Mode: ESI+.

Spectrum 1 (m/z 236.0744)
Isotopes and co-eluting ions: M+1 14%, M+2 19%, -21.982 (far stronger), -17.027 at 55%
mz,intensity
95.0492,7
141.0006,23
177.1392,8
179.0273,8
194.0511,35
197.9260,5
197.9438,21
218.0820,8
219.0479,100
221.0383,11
Best structure, with high confidence: Diphenylsulfone, O=S(=O)(c1ccccc1)c1ccccc1 (C12H10O2S, [M+NH4]+). It comes off at 261 s. Collision energy 30.
Possible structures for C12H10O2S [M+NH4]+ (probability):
  Diphenylsulfone, O=S(=O)(c1ccccc1)c1ccccc1: 95%
  none of these: 5%
Peaks:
  95.0492 = C6H7O+
  141.0006 = C6H5O2S+
  219.0479 = C12H11O2S+

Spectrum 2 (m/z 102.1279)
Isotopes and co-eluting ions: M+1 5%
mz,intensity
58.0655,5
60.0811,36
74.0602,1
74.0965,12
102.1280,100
Composition C6H16N+; not identified further. It comes off at 258 s. Collision energy 30.
Peaks:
  58.0655 = C3H8N+
  60.0811 = C3H10N+
  74.0965 = C4H12N+
  102.1280 = C6H16N+ precursor

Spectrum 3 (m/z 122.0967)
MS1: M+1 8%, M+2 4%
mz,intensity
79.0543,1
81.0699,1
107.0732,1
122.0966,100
Composition C8H12N+; not identified further. It comes off at 257 s. Collision energy 30.
Peaks:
  79.0543 = C6H7+
  81.0699 = C6H9+
  107.0732 = C7H9N+•
  122.0966 = C8H12N+ precursor

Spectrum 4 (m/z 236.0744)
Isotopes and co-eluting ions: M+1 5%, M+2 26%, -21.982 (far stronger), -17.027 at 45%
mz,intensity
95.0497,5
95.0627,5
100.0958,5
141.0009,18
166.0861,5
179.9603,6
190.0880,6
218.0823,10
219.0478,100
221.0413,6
Best structure, with high confidence: Diphenylsulfone, O=S(=O)(c1ccccc1)c1ccccc1 (C12H10O2S, [M+NH4]+). It comes off at 258 s. Collision energy 30.
Possible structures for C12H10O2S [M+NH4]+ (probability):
  Diphenylsulfone, O=S(=O)(c1ccccc1)c1ccccc1: 93%
  none of these: 7%
Peaks:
  95.0497 = C6H7O+
  141.0009 = C6H5O2S+
  166.0861 = C9H12NO2+
  219.0478 = C12H11O2S+

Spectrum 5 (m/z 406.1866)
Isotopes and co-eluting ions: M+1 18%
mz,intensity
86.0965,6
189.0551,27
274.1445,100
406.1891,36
Ion C21H28NO7+, likely [M+H]+ of C21H27NO7; structure open. It comes off at 259 s. Collision energy 30.
Possible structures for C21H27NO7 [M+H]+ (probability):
  O=C(C=CC=Cc1ccc(OC2OCC(O)C(O)C2O)c(O)c1)N1CCCCC1 (in silico): 9%
  O=C(C=CC=Cc1ccc(O)c(OC2OCC(O)C(O)C2O)c1)N1CCCCC1 (in silico): 8%
  none of these: 83%
Peaks:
  86.0965 = C5H12N+
  189.0551 = C11H9O3+
  274.1445 = C16H20NO3+
  406.1891 = C21H28NO7+ precursor

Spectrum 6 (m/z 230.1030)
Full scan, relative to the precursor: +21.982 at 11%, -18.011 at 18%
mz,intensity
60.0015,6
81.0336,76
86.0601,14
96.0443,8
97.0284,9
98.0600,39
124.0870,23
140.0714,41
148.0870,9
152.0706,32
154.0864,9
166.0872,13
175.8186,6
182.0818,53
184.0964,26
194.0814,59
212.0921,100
Best ion formula, uncertain: C10H16NO5+. It comes off at 258 s. Collision energy 30.
Possible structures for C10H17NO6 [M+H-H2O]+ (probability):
  C=CC(=O)N(C)C1C(O)OC(CO)C(O)C1O: 10%
  CC(=O)N(C(C)=O)C1COC(CO)C(O)C1O (in silico): 5%
  none of these: 85%
Peaks:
  81.0336 = C5H5O+
  86.0601 = C4H8NO+
  96.0443 = C5H6NO+
  97.0284 = C5H5O2+
  98.0600 = C5H8NO+
  140.0714 = C7H10NO2+
  152.0706 = C8H10NO2+
  154.0864 = C8H12NO2+
  166.0872 = C9H12NO2+
  182.0818 = C9H12NO3+
  184.0964 = C9H14NO3+
  194.0814 = C10H12NO3+
  212.0921 = C10H14NO4+

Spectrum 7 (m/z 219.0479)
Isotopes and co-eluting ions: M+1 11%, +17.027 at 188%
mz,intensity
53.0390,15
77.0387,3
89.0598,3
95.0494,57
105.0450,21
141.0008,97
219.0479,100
Ion C12H11O2S+, likely [M+H]+ of C12H10O2S; structure open. It comes off at 259 s. Collision energy 30.
Possible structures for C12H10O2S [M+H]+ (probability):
  Diphenylsulfone, O=S(=O)(c1ccccc1)c1ccccc1: 45%
  none of these: 55%
Peaks:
  53.0390 = C4H5+
  95.0494 = C6H7O+
  141.0008 = C6H5O2S+
  219.0479 = C12H11O2S+ precursor

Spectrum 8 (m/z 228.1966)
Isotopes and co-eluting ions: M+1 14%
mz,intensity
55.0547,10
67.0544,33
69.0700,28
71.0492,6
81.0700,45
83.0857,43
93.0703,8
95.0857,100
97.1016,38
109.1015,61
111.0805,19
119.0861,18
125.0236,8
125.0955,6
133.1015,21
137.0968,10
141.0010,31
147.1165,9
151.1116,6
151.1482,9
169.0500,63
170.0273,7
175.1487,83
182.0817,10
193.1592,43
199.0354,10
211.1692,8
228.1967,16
Composition C13H26NO2+; not identified further. It comes off at 256 s. Collision energy 30.
Peaks:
  55.0547 = C4H7+
  67.0544 = C5H7+
  69.0700 = C5H9+
  71.0492 = C4H7O+
  81.0700 = C6H9+
  83.0857 = C6H11+
  93.0703 = C7H9+
  95.0857 = C7H11+
  97.1016 = C7H13+
  109.1015 = C8H13+
  111.0805 = C7H11O+
  119.0861 = C9H11+
  125.0955 = C8H13O+
  133.1015 = C10H13+
  147.1165 = C11H15+
  151.1116 = C10H15O+
  151.1482 = C11H19+
  175.1487 = C13H19+
  193.1592 = C13H21O+
  211.1692 = C13H23O2+
  228.1967 = C13H26NO2+ precursor

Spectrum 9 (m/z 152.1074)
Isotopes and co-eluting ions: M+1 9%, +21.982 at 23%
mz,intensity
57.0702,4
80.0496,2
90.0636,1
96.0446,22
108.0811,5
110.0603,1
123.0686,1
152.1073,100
Composition C9H14NO+; not identified further. It comes off at 260 s. Collision energy 30.
Peaks:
  57.0702 = C4H9+
  80.0496 = C5H6N+
  96.0446 = C5H6NO+
  108.0811 = C7H10N+
  110.0603 = C6H8NO+
  152.1073 = C9H14NO+ precursor

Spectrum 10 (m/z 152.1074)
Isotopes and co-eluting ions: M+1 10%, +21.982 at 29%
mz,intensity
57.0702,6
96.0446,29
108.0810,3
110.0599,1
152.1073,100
Composition C9H14NO+; not identified further. It comes off at 257 s. Collision energy 30.
Peaks:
  57.0702 = C4H9+
  96.0446 = C5H6NO+
  108.0810 = C7H10N+
  110.0599 = C6H8NO+
  152.1073 = C9H14NO+ precursor

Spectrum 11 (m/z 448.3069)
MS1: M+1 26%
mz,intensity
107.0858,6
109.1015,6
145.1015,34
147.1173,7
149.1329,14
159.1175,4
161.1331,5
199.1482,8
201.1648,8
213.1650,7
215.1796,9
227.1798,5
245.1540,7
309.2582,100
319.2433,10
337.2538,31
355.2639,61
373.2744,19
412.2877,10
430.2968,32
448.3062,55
Composition C26H42NO5+; not identified further. It comes off at 260 s. Collision energy 30.
Peaks:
  107.0858 = C8H11+
  109.1015 = C8H13+
  145.1015 = C11H13+
  147.1173 = C11H15+
  149.1329 = C11H17+
  159.1175 = C12H15+
  161.1331 = C12H17+
  199.1482 = C15H19+
  201.1648 = C15H21+
  213.1650 = C16H21+
  215.1796 = C16H23+
  227.1798 = C17H23+
  245.1540 = C16H21O2+
  309.2582 = C23H33+
  319.2433 = C24H31+
  337.2538 = C24H33O+
  355.2639 = C24H35O2+
  373.2744 = C24H37O3+
  430.2968 = C26H40NO4+
  448.3062 = C26H42NO5+ precursor

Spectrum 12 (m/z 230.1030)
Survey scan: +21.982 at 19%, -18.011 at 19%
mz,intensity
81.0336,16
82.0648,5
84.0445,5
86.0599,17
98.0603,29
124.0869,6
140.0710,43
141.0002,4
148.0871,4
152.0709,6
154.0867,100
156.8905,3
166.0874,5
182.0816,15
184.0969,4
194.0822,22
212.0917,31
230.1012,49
Composition C10H16NO5+; not identified further. It comes off at 262 s. Collision energy 30.
Peaks:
  81.0336 = C5H5O+
  82.0648 = C5H8N+
  84.0445 = C4H6NO+
  86.0599 = C4H8NO+
  98.0603 = C5H8NO+
  140.0710 = C7H10NO2+
  152.0709 = C8H10NO2+
  154.0867 = C8H12NO2+
  166.0874 = C9H12NO2+
  182.0816 = C9H12NO3+
  184.0969 = C9H14NO3+
  194.0822 = C10H12NO3+
  212.0917 = C10H14NO4+
  230.1012 = C10H16NO5+ precursor

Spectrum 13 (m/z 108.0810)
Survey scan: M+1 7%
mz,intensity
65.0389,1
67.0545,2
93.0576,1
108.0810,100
Composition C7H10N+; not identified further. Likely class: Pyridines and derivatives. It comes off at 256 s. Collision energy 30.
Peaks:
  65.0389 = C5H5+
  67.0545 = C5H7+
  93.0576 = C6H7N+•
  108.0810 = C7H10N+ precursor

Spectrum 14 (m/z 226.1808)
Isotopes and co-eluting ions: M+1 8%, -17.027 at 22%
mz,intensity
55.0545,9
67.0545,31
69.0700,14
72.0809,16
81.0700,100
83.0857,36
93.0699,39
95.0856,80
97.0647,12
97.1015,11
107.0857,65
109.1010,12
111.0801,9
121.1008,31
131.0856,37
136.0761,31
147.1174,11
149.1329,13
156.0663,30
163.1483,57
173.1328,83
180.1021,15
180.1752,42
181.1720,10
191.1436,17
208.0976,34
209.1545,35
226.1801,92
Composition C13H24NO2+; not identified further. It comes off at 259 s. Collision energy 30.
Peaks:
  55.0545 = C4H7+
  67.0545 = C5H7+
  69.0700 = C5H9+
  72.0809 = C4H10N+
  81.0700 = C6H9+
  83.0857 = C6H11+
  93.0699 = C7H9+
  95.0856 = C7H11+
  97.0647 = C6H9O+
  97.1015 = C7H13+
  107.0857 = C8H11+
  109.1010 = C8H13+
  111.0801 = C7H11O+
  121.1008 = C9H13+
  131.0856 = C10H11+
  147.1174 = C11H15+
  149.1329 = C11H17+
  163.1483 = C12H19+
  173.1328 = C13H17+
  180.1752 = C12H22N+
  191.1436 = C13H19O+
  209.1545 = C13H21O2+
  226.1801 = C13H24NO2+ precursor

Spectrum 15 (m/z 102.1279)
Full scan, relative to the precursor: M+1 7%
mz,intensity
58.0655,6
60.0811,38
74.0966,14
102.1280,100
Composition C6H16N+; not identified further. It comes off at 262 s. Collision energy 30.
Peaks:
  58.0655 = C3H8N+
  60.0811 = C3H10N+
  74.0966 = C4H12N+
  102.1280 = C6H16N+ precursor

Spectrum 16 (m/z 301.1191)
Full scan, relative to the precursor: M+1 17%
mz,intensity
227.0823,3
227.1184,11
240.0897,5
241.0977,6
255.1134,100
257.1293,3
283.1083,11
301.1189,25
Ion C16H17N2O4+, likely [M+H]+ of C16H16N2O4; structure open. It comes off at 257 s. Collision energy 30.
Possible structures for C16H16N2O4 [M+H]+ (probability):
  C=CC1=C(C)C(=CC2=C(C)C(=CCC(=O)O)C(=O)N2)NC1=O (in silico): 5%
  C=CC1=C(C)C(=O)NC1=CC1=C(C)C(=CCC(=O)O)C(=O)N1 (in silico): 5%
  none of these: 90%
Peaks:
  227.1184 = C14H15N2O+
  241.0977 = C14H13N2O2+
  255.1134 = C15H15N2O2+
  283.1083 = C16H15N2O3+
  301.1189 = C16H17N2O4+ precursor

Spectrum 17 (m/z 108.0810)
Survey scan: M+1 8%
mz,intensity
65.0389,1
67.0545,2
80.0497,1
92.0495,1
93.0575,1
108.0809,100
Composition C7H10N+; not identified further. It comes off at 260 s. Collision energy 30.
Peaks:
  65.0389 = C5H5+
  67.0545 = C5H7+
  80.0497 = C5H6N+
  92.0495 = C6H6N+
  93.0575 = C6H7N+•
  108.0809 = C7H10N+ precursor

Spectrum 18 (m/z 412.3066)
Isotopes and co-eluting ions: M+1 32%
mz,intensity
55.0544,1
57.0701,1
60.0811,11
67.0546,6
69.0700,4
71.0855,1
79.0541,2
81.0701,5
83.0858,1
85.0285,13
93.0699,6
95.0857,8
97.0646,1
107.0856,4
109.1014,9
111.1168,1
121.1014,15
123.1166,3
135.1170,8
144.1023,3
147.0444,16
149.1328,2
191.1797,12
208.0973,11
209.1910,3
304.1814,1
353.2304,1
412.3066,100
CAR 16:2;O, C23H41NO5, [M+H]+; acylcarnitine by its class-specific fragments. It comes off at 262 s. Collision energy 30.
Peaks:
  55.0544 = C4H7+
  57.0701 = C4H9+
  60.0811 = C3H10N+
  67.0546 = C5H7+
  69.0700 = C5H9+
  71.0855 = C5H11+
  79.0541 = C6H7+
  81.0701 = C6H9+
  83.0858 = C6H11+
  85.0285 = C4H5O2+
  93.0699 = C7H9+
  95.0857 = C7H11+
  97.0646 = C6H9O+
  107.0856 = C8H11+
  109.1014 = C8H13+
  111.1168 = C8H15+
  121.1014 = C9H13+
  123.1166 = C9H15+
  135.1170 = C10H15+
  144.1023 = C7H14NO2+
  147.0444 = C9H7O2+
  149.1328 = C11H17+
  191.1797 = C14H23+
  208.0973 = C11H14NO3+
  209.1910 = C14H25O+
  412.3066 = C23H42NO5+ precursor

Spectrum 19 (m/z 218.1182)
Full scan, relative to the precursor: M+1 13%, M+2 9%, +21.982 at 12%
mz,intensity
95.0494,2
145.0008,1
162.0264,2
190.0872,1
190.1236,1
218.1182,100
Composition C13H16NO2+; not identified further. It comes off at 258 s. Collision energy 30.
Possible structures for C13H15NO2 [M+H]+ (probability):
  Glutethimide, CCC1(c2ccccc2)CCC(=O)NC1=O: 30%
  8-methylspiro[4H-1,4-benzoxazine-2,1'-cyclopentane]-3-one, Cc1cccc2c1OC1(CCCC1)C(=O)N2: 3%
  none of these: 67%
Peaks:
  95.0494 = C6H7O+
  190.0872 = C11H12NO2+
  190.1236 = C12H16NO+
  218.1182 = C13H16NO2+ precursor

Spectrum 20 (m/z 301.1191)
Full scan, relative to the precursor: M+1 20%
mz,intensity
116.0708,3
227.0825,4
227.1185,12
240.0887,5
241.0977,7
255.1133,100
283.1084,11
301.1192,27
Ion C16H17N2O4+, likely [M+H]+ of C16H16N2O4; structure open. It comes off at 260 s. Collision energy 30.
Possible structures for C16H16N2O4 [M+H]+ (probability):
  C=CC1=C(C)C(=CC2=C(C)C(=CCC(=O)O)C(=O)N2)NC1=O (in silico): 5%
  C=CC1=C(C)C(=O)NC1=CC1=C(C)C(=CCC(=O)O)C(=O)N1 (in silico): 5%
  none of these: 90%
Peaks:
  227.0825 = C13H11N2O2+
  227.1185 = C14H15N2O+
  241.0977 = C14H13N2O2+
  255.1133 = C15H15N2O2+
  283.1084 = C16H15N2O3+
  301.1192 = C16H17N2O4+ precursor

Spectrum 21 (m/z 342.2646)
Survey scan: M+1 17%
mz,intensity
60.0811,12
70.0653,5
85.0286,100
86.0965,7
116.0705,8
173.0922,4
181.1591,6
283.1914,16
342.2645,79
acylcarnitine; CAR 12:1; C19H35NO4; [M+H]+. It comes off at 257 s. Collision energy 30.
Peaks:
  60.0811 = C3H10N+
  70.0653 = C4H8N+
  85.0286 = C4H5O2+
  86.0965 = C5H12N+
  116.0705 = C5H10NO2+
  181.1591 = C12H21O+
  283.1914 = C16H27O4+
  342.2645 = C19H36NO4+ precursor

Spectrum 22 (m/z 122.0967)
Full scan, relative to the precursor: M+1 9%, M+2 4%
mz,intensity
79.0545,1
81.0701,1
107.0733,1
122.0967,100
Composition C8H12N+; not identified further. It comes off at 260 s. Collision energy 30.
Peaks:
  79.0545 = C6H7+
  81.0701 = C6H9+
  107.0733 = C7H9N+•
  122.0967 = C8H12N+ precursor

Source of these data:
Organism or sample type: Homo sapiens
Instrument: Thermo Q Exactive Plus Orbitrap
Study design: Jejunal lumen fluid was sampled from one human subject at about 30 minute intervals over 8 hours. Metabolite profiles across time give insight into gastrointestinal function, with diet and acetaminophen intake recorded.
This injection: time: time point 13; method: HILIC, positive mode; material: jejunum lumen supernatant; factor: Time point 13
Dataset: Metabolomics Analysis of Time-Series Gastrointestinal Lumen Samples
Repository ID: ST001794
